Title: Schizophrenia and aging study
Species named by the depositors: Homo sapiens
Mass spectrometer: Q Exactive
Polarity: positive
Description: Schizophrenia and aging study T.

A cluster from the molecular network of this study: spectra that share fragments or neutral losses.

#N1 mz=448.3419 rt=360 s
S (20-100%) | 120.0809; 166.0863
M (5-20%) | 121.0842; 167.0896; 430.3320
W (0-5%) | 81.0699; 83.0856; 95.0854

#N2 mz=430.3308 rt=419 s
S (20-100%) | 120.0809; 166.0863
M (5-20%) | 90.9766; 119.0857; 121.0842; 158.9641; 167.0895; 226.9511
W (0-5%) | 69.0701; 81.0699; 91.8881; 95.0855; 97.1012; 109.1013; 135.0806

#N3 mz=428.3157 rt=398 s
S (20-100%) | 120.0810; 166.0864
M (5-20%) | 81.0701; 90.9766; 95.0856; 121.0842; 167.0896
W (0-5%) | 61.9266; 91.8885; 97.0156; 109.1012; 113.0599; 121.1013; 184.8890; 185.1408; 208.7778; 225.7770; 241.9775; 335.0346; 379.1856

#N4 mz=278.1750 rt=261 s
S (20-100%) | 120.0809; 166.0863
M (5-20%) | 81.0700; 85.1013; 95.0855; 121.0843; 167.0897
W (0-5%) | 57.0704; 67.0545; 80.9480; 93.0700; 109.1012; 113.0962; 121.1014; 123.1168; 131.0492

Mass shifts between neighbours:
N1 = N3 +H4O (20.0262)
N2 = N3 +H2 (2.0151)
N3 = N4 +C11H18 (150.1407)

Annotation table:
N3: [M+H]+ of FA 18:2 amide of phenylalanine, C27H41NO3; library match, given at the level the spectrum supports.
N1: The ion is C27H46NO4+. Class: Carboxylic acids and derivatives.
N2: Likely formula C27H43NO3 ([M+H]+, ion C27H44NO3+). Class: Carboxylic acids and derivatives.
N4: Formula C16H23NO3, ion [M+H]+. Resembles Phe-C7:0 (CCCCCCC(=O)NC(Cc1ccccc1)C(=O)O) but not peak for peak; possibly an isomer.
